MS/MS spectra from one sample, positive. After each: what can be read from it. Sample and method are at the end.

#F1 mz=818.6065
60.0814 [544] "C3H10N+",
71.0735 [382],
86.0968 [3069] "C5H12N+",
91.0545 [232],
98.9844 [393],
104.1072 [230],
124.9998 [2126] "C2H6O4P+",
184.0731 [9999] "C5H15NO4P+",
185.0766 [410],
677.5483 [657] "C38H78O7P+ (C10H7N lost)"
Lipid: PC O-40:7 (C48H84NO7P, [M+H]+). Sum composition; the individual chains are not resolved. Eluted at 3.7 min.

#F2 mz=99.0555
54.0346 [145] "C3H4N+ (CH3NO lost)",
56.0501 [2394] "C3H6N+ (HNCO lost)",
57.0454 [950] "C2H5N2+ (C2H2O lost)",
58.0294 [1528] "C2H4NO+ (C2H3N lost)",
58.0657 [950],
71.0610 [397] "C3H7N2+ (CO lost)",
72.0449 [917] "C3H6NO+ (HCN lost)",
81.0453 [968] "C4H5N2+ (H2O lost)",
82.0655 [2352],
99.0555 [9999] "C4H7N2O+ precursor"
The ion is C4H7N2O+. Eluted at 3.8 min.

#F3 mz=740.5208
57.0705 [2729] "C4H9+",
67.0548 [3076] "C5H7+",
71.0860 [2043] "C5H11+",
79.0546 [1980] "C6H7+",
81.0703 [3039] "C6H9+",
91.0545 [3454] "C7H7+",
95.0858 [3051] "C7H11+",
184.0731 [1809] "C5H15NO4P+",
313.2728 [4231],
599.5021 [9999] "C39H67O4+ (C2H8NO4P lost)"
The ion is C41H75NO8P+. Class: Glycerophospholipids. Eluted at 3.8 min.

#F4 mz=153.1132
70.0657 [2756] "C4H8N+ (C3H5N3 lost)",
83.0495 [5907],
89.0023 [3925],
95.0608 [3017] "C5H7N2+ (C2H6N2 lost)",
110.0714 [5504] "C5H8N3+ (C2H5N lost)",
111.0918 [2585] "C6H11N2+ (CH2N2 lost)",
112.0179 [3058],
112.0871 [9999] "C5H10N3+ (C2H3N lost)",
136.0867 [2962] "C7H10N3+ (NH3 lost)",
153.1132 [8252] "C7H13N4+ precursor"
The ion is C7H13N4+. Eluted at 3.9 min.

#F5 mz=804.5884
67.0548 [3071] "C5H7+",
79.0547 [2966] "C6H7+",
81.0703 [2181] "C6H9+",
91.0545 [3437] "C7H7+",
93.0702 [2362] "C7H9+",
95.0858 [1405] "C7H11+",
105.0701 [1525] "C8H9+",
184.0731 [4253] "C5H15NO4P+",
385.2728 [9999],
420.3229 [3039] "C22H47NO4P+"
The ion is C47H83NO7P+. Class: Glycerophospholipids. Eluted at 4.0 min.

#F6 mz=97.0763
54.0346 [159] "C3H4N+ (C2H5N lost)",
55.0548 [82] "C4H7+ (CH2N2 lost)",
56.0502 [1994] "C3H6N+ (C2H3N lost)",
57.0579 [95],
68.0499 [135] "C4H6N+ (CH3N lost)",
69.0453 [152] "C3H5N2+ (C2H4 lost)",
70.0657 [1265] "C4H8N+ (HCN lost)",
80.0499 [398] "C5H6N+ (NH3 lost)",
82.0529 [226],
97.0763 [9999] "C5H9N2+ precursor"
The ion is C5H9N2+. Eluted at 4.1 min.

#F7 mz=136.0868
54.0345 [682] "C3H4N+ (C4H6N2 lost)",
68.0501 [1317] "C4H6N+ (C3H4N2 lost)",
91.0545 [695],
95.0606 [2687] "C5H7N2+ (C2H3N lost)",
96.0685 [2149],
108.0808 [516],
109.0110 [1067],
109.0762 [4873] "C6H9N2+ (HCN lost)",
119.0351 [1053],
136.0866 [9999] "C7H10N3+ precursor"
The ion is C7H10N3+. Eluted at 4.1 min.

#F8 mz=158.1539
56.0502 [1302] "C3H6N+ (C6H14O lost)",
57.0706 [1560] "C4H9+ (C5H11NO lost)",
69.0704 [799] "C5H9+ (C4H11NO lost)",
70.0657 [1444] "C4H8N+ (C5H12O lost)",
86.0968 [2120] "C5H12N+ (C4H8O lost)",
87.0555 [762],
102.0916 [4301] "C5H12NO+ (C4H8 lost)",
112.0758 [1278],
112.1122 [3784] "C7H14N+ (C2H6O lost)",
158.1538 [9999] "C9H20NO+ precursor"
Ion C9H20NO+, likely [M+H]+ of C9H19NO; structure open. Eluted at 4.1 min.

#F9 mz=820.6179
60.0814 [629] "C3H10N+",
67.0548 [332],
71.0735 [383],
86.0968 [3203] "C5H12N+",
91.0546 [314],
98.9844 [384],
124.9998 [2369] "C2H6O4P+",
184.0731 [9999] "C5H15NO4P+",
185.0770 [305],
679.5629 [826] "C38H80O7P+ (C10H7N lost)"
Level 3: PC O-40:6 | C48H86NO7P | [M+H]+. Eluted at 4.1 min.

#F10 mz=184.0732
60.0815 [1233] "C3H10N+ (C2H5O4P lost)",
69.0703 [233],
71.0735 [611],
86.0968 [6630] "C5H12N+ (H3PO4 lost)",
98.9845 [892] "H4O4P+ (C5H11N lost)",
104.1072 [262],
124.9998 [5654] "C2H6O4P+ (C3H9N lost)",
130.9664 [284],
184.0732 [9999] "C5H15NO4P+ precursor"
The ion is C5H15NO4P+. Possibly formed in the source. Eluted at 4.2 min.

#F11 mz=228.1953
55.0549 [1056] "C4H7+ (C9H19NO2 lost)",
57.0706 [4049] "C4H9+ (C9H17NO2 lost)",
60.0451 [9999] "C2H6NO+ (C11H20O lost)",
67.0548 [1712] "C5H7+ (C8H19NO2 lost)",
71.0861 [1762] "C5H11+ (C8H15NO2 lost)",
81.0703 [1873] "C6H9+ (C7H17NO2 lost)",
83.0860 [1085] "C6H11+ (C7H15NO2 lost)",
95.0858 [2966] "C7H11+ (C6H15NO2 lost)",
109.1014 [1648] "C8H13+ (C5H13NO2 lost)",
175.1478 [1504] "C13H19+ (2 H2O + NH3 lost)"
The ion is C13H26NO2+. Eluted at 4.2 min.

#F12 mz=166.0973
83.0608 [489] "C4H7N2+ (C4H5NO lost)",
84.0447 [1232] "C4H6NO+ (C4H6N2 lost)",
107.0605 [399],
120.0808 [873],
124.0869 [9999] "C6H10N3+ (C2H2O lost)",
125.0709 [752] "C6H9N2O+ (C2H3N lost)",
125.0822 [920],
148.0867 [419] "C8H10N3+ (H2O lost)",
149.0705 [374],
166.0972 [4855] "C8H12N3O+ precursor"
Ion C8H12N3O+, likely [M+H]+ of C8H11N3O; structure open. Eluted at 4.2 min.
Structure candidates for C8H11N3O [M+H]+, most likely first: N-(2,5-dimethylpyrimidin-4-yl)acetamide, CC(=O)Nc1nc(C)ncc1C (in silico) 0.09 | CC(=O)Nc1cnc(C)nc1C (in silico) 0.04 | CC(=O)Nc1nc(C)cnc1C (in silico) 0.04 | none of these 0.83

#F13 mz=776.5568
67.0548 [3357] "C5H7+",
79.0547 [2998] "C6H7+",
81.0703 [2355] "C6H9+",
91.0545 [3945] "C7H7+",
93.0701 [2573] "C7H9+",
95.0858 [1648] "C7H11+",
105.0700 [1850] "C8H9+",
184.0730 [1528] "C5H15NO4P+",
385.2726 [9999] "C18H42O6P+",
392.2912 [2866] "C24H40O4+•"
The ion is C45H79NO7P+. Class: Glycerophospholipids. Eluted at 4.2 min.

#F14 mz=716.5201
57.0706 [2247] "C4H9+",
67.0548 [3217] "C5H7+",
69.0705 [1218] "C5H9+",
71.0860 [1095] "C5H11+",
81.0704 [3728] "C6H9+",
86.0969 [1129] "C5H12N+",
89.0601 [1227],
95.0858 [2654] "C7H11+",
184.0732 [3496] "C5H15NO4P+",
575.5026 [9999] "C37H67O4+ (C2H8NO4P lost)"
The ion is C39H75NO8P+. Class: Glycerophospholipids. Eluted at 4.2 min.

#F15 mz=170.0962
59.0610 [89],
65.0392 [130] "C5H5+ (C7H7N lost)",
69.0705 [77],
92.0498 [1717] "C6H6N+ (C6H6 lost)",
93.0576 [2409] "C6H7N+•",
98.0717 [130],
124.0871 [111],
133.0761 [79],
153.0696 [194] "C12H9+ (NH3 lost)",
170.0962 [9999] "C12H12N+ precursor"
The ion is C12H12N+. Class: Benzene and substituted derivatives. Eluted at 4.2 min.

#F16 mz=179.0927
56.0137 [698] "C2H2NO+ (C6H9N3 lost)",
68.0500 [1127] "C4H6N+ (C4H5N3O lost)",
73.0289 [2851],
95.0607 [2890] "C5H7N2+ (C3H4N2O lost)",
96.0559 [646] "C4H6N3+ (C4H5NO lost)",
97.0398 [1043] "C4H5N2O+ (C4H6N2 lost)",
120.0558 [887] "C6H6N3+ (C2H5NO lost)",
125.0153 [2927],
137.0821 [9999] "C6H9N4+ (C2H2O lost)",
179.0927 [3120] "C8H11N4O+ precursor"
The ion is C8H11N4O+. Class: Azoles. Eluted at 4.3 min.

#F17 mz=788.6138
60.0814 [699] "C3H10N+",
71.0734 [401],
86.0968 [3352] "C5H12N+",
98.9844 [388],
104.1072 [236],
124.9998 [2304] "C2H6O4P+",
184.0730 [9999] "C5H15NO4P+",
185.0765 [402]
[M+H]+ of PC 36:1, C44H86NO8P (rule-based lipid annotation). Eluted at 4.3 min.

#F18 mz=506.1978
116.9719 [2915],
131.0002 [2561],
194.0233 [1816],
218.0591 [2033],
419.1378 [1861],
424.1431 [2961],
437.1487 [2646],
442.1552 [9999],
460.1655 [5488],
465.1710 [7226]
Unassigned. Eluted at 4.3 min.

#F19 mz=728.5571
55.0549 [1488] "C4H7+",
67.0548 [3340] "C5H7+",
69.0704 [2043] "C5H9+",
79.0547 [1383] "C6H7+",
81.0703 [3361] "C6H9+",
93.0702 [1146] "C7H9+",
95.0858 [2641] "C7H11+",
184.0731 [2184] "C5H15NO4P+",
337.2729 [9999] "C21H37O3+",
392.2922 [2558] "C20H43NO4P+"
The ion is C41H79NO7P+. Class: Glycerophospholipids. Eluted at 4.3 min.

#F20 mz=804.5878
67.0548 [3073] "C5H7+",
79.0547 [2644] "C6H7+",
81.0703 [2057] "C6H9+",
91.0545 [3388] "C7H7+",
93.0702 [2395] "C7H9+",
95.0858 [1334] "C7H11+",
105.0701 [1567] "C8H9+",
184.0731 [4138] "C5H15NO4P+",
385.2728 [9999],
420.3229 [3025] "C22H47NO4P+"
The ion is C47H83NO7P+. Class: Glycerophospholipids. Eluted at 4.4 min.

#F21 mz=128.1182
57.0455 [981] "C2H5N2+ (C4H9N lost)",
58.0658 [2912] "C3H8N+ (C3H6N2 lost)",
59.0610 [835] "C2H7N2+ (C4H7N lost)",
70.0657 [7597] "C4H8N+ (C2H6N2 lost)",
82.0655 [4030] "C5H8N+ (CH6N2 lost)",
85.0764 [1143] "C4H9N2+ (C2H5N lost)",
86.0604 [3125],
100.0760 [2893],
111.0918 [9999] "C6H11N2+ (NH3 lost)",
128.1181 [1852] "C6H14N3+ precursor"
The ion is C6H14N3+. Eluted at 4.4 min.
Structure candidates for C6H13N3 [M+H]+, most likely first: 3-(3-aminopropylamino)propanenitrile, N#CCCNCCCN 0.10 | (2-methyl-1,4,5,6-tetrahydropyrimidin-6-yl)methanamine, CC1=NCCC(CN)N1 0.06 | none of these 0.84

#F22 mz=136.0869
54.0346 [745] "C3H4N+ (C4H6N2 lost)",
68.0501 [1357] "C4H6N+ (C3H4N2 lost)",
91.0545 [684],
95.0608 [2117] "C5H7N2+ (C2H3N lost)",
96.0686 [2429],
108.0810 [491],
109.0108 [938],
109.0762 [4067] "C6H9N2+ (HCN lost)",
119.0354 [1008],
136.0867 [9999] "C7H10N3+ precursor"
The ion is C7H10N3+. Eluted at 4.4 min.

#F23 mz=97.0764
54.0346 [122] "C3H4N+ (C2H5N lost)",
55.0549 [62],
56.0501 [1994] "C3H6N+ (C2H3N lost)",
57.0580 [134],
68.0500 [167] "C4H6N+ (CH3N lost)",
69.0453 [179] "C3H5N2+ (C2H4 lost)",
70.0656 [1278] "C4H8N+ (HCN lost)",
80.0499 [447] "C5H6N+ (NH3 lost)",
82.0530 [318],
97.0763 [9999] "C5H9N2+ precursor"
The ion is C5H9N2+. Eluted at 4.5 min.

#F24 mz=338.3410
55.0549 [3469] "C4H7+",
57.0706 [3579] "C4H9+",
69.0704 [5678] "C5H9+",
71.0861 [2162] "C5H11+",
81.0704 [2624] "C6H9+",
83.0859 [3925] "C6H11+",
95.0859 [2785] "C7H11+",
97.1015 [3415] "C7H13+",
321.3144 [3269] "C22H41O+ (NH3 lost)",
338.3409 [9999] "C22H44NO+ precursor"
Ion C22H44NO+, likely [M+H]+ of C22H43NO; structure open. Class: Fatty Acyls. Eluted at 4.5 min.

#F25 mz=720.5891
60.0815 [521] "C3H10N+",
71.0735 [341],
86.0968 [2951] "C5H12N+",
98.9845 [264],
104.1073 [231],
124.9999 [1999] "C2H6O4P+",
184.0732 [9999] "C5H15NO4P+",
579.5339 [298]
[M+H]+ of PC O-32:0, C40H82NO7P (rule-based lipid annotation). Eluted at 4.6 min.

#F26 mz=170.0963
59.0610 [67],
65.0392 [85],
69.0704 [59],
83.0608 [89],
92.0499 [1775] "C6H6N+ (C6H6 lost)",
93.0577 [2551] "C6H7N+•",
98.0716 [180],
124.0869 [202],
153.0700 [143] "C12H9+ (NH3 lost)",
170.0963 [9999] "C12H12N+ precursor"
The ion is C12H12N+. Class: Benzene and substituted derivatives. Eluted at 4.6 min.

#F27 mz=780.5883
67.0548 [8588] "C5H7+",
69.0704 [3960] "C5H9+",
79.0547 [6288] "C6H7+",
81.0703 [8407] "C6H9+",
91.0546 [7070] "C7H7+",
93.0703 [6152] "C7H9+",
95.0859 [5405] "C7H11+",
184.0732 [5014] "C5H15NO4P+",
361.2733 [7524] "C23H37O3+",
389.3040 [9999] "C25H41O3+"
Level 4: C45H83NO7P+. Eluted at 4.6 min.

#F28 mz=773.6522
60.0814 [516] "C3H10N+",
71.0736 [291],
86.0968 [2861] "C5H12N+",
98.9845 [267],
104.1073 [225],
124.9999 [2084] "C2H6O4P+",
184.0732 [9999] "C5H15NO4P+",
185.0767 [244]
SM 39:1;O2, C44H89N2O6P, [M+H]+; sphingomyelin by its class-specific fragments. Sum composition; the individual chains are not resolved. Eluted at 4.7 min.

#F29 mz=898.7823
67.0548 [6401] "C5H7+",
69.0704 [2802] "C5H9+",
79.0547 [2571] "C6H7+",
81.0704 [6606] "C6H9+",
83.0859 [1649] "C6H11+",
93.0702 [2392] "C7H9+",
95.0859 [5761] "C7H11+",
109.1014 [1642] "C8H13+",
599.5026 [6459] "C39H67O4+",
601.5180 [9999] "C39H69O4+"
triacylglycerol; TG 54:5; C57H100O6; [M+NH4]+. Eluted at 4.7 min.

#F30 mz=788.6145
60.0814 [605] "C3H10N+",
71.0734 [358],
86.0968 [3100] "C5H12N+",
98.9844 [380],
104.1072 [230],
124.9998 [2232] "C2H6O4P+",
184.0730 [9999] "C5H15NO4P+",
185.0765 [359]
PC 36:1, C44H86NO8P, [M+H]+; phosphatidylcholine by its class-specific fragments. Eluted at 4.8 min.

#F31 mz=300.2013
50.9923 [295],
89.0600 [9999] "C4H9O2+ (*CCOCCO)",
116.8676 [328],
133.0858 [5146] "C6H13O3+ (*CCOCCOCCO)",
175.1001 [344],
177.1121 [2079],
177.8139 [318],
282.2792 [454],
283.1744 [8647] "C12H27O7+ (NH3 lost)"
Best structure, with high confidence: Hexaethylene glycol, OCCOCCOCCOCCOCCOCCO (C12H26O7, [M+NH4]+). Class: Organooxygen compounds. Eluted at 4.8 min.
Structure candidates for C12H26O7 [M+NH4]+, most likely first: Hexaethylene glycol, OCCOCCOCCOCCOCCOCCO 0.93 | none of these 0.07

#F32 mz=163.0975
54.0345 [5639] "C3H4N+ (C5H7N3 lost)",
81.0451 [4751] "C4H5N2+ (C4H6N2 lost)",
82.0529 [3034],
95.0607 [1266] "C5H7N2+ (C3H4N2 lost)",
121.0760 [475] "C7H9N2+ (CH2N2 lost)",
122.0713 [7143] "C6H8N3+ (C2H3N lost)",
123.0790 [2466] "C6H9N3+•",
136.0868 [2605] "C7H10N3+ (HCN lost)",
140.0816 [1532],
163.0975 [9999] "C8H11N4+ precursor"
The ion is C8H11N4+. Eluted at 4.9 min.

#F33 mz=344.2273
82.0654 [380],
89.0601 [9999] "C4H9O2+",
121.9657 [328],
133.0859 [6176] "C6H13O3+",
177.1122 [1982] "C8H17O4+ (C6H17NO4 lost)",
184.0730 [1316] "C9H12O4+•",
221.1377 [470],
264.2681 [356],
327.2004 [5624],
328.1805 [488]
heptaethylene glycol, OCCOCCOCCOCCOCCOCCOCCO or a close isomer (C14H30O8, [M+NH4]+). Class: Organooxygen compounds. Eluted at 5.0 min.
Structure candidates for C14H30O8 [M+NH4]+, most likely first: heptaethylene glycol, OCCOCCOCCOCCOCCOCCOCCO 0.47 | none of these 0.53

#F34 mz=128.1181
58.0658 [1994] "C3H8N+ (C3H6N2 lost)",
59.0610 [632] "C2H7N2+ (C4H7N lost)",
70.0656 [5825] "C4H8N+ (C2H6N2 lost)",
82.0655 [1648] "C5H8N+ (CH6N2 lost)",
85.0401 [628],
85.0764 [1060] "C4H9N2+ (C2H5N lost)",
86.0604 [1915],
100.0759 [1383],
111.0918 [9999] "C6H11N2+ (NH3 lost)",
128.1182 [2217] "C6H14N3+ precursor"
The ion is C6H14N3+. Eluted at 5.0 min.
Structure candidates for C6H13N3 [M+H]+, most likely first: 3-(3-aminopropylamino)propanenitrile, N#CCCNCCCN 0.10 | (2-methyl-1,4,5,6-tetrahydropyrimidin-6-yl)methanamine, CC1=NCCC(CN)N1 0.06 | none of these 0.84

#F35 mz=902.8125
67.0548 [3413] "C5H7+",
69.0704 [2379] "C5H9+",
81.0703 [3503] "C6H9+",
83.0859 [1615] "C6H11+",
93.0702 [1484] "C7H9+",
95.0858 [3166] "C7H11+",
601.5182 [1626] "C39H69O4+",
602.5217 [1326],
603.5323 [9999],
605.5457 [2075]
[M+NH4]+ of TG 54:3, C57H104O6 (rule-based lipid annotation). Eluted at 5.1 min.

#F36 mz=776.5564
67.0548 [3354] "C5H7+",
79.0547 [3108] "C6H7+",
81.0703 [2413] "C6H9+",
91.0545 [3838] "C7H7+",
93.0701 [2429] "C7H9+",
95.0858 [1588] "C7H11+",
105.0700 [1887] "C8H9+",
184.0730 [1763] "C5H15NO4P+",
385.2726 [9999] "C18H42O6P+",
392.2912 [3027] "C24H40O4+•"
The ion is C45H79NO7P+. Class: Glycerophospholipids. Eluted at 5.1 min.

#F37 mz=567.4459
71.0640 [581],
87.0443 [312],
89.0600 [9999] "C4H9O2+",
124.1096 [338],
133.0858 [5502] "C6H13O3+",
158.1758 [331],
177.1120 [2135] "C8H17O4+",
183.0078 [273],
371.2267 [1094] "C16H35O9+ (C14H28 lost)",
426.3292 [417]
Ion C30H63O9+, likely [M+H]+ of C30H62O9; structure open. Eluted at 5.1 min.
Structure candidates for C30H62O9 [M+H]+, most likely first: CCCCCCCCCCCCCCOCCOCCOCCOCCOCCOCCOCCOCCO 0.30 | none of these 0.70

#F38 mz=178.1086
58.0658 [3801] "C3H8N+ (C5H4N4 lost)",
88.0218 [4346],
91.0545 [6518],
95.0606 [2647] "C5H7N2+ (C3H5N3 lost)",
110.0714 [6692] "C5H8N3+ (C3H4N2 lost)",
119.0492 [9433],
136.0867 [9555] "C7H10N3+ (CH2N2 lost)",
137.0820 [8444] "C6H9N4+ (C2H3N lost)",
161.0821 [2135] "C8H9N4+ (NH3 lost)",
178.1085 [9999] "C8H12N5+ precursor"
The ion is C8H12N5+. Eluted at 5.1 min.

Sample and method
MS platform: q-exactive plus
Sample: run type: blank
Dataset: chronic-stage Chagas disease - inner vs outer left ventricle (mouse)
Repository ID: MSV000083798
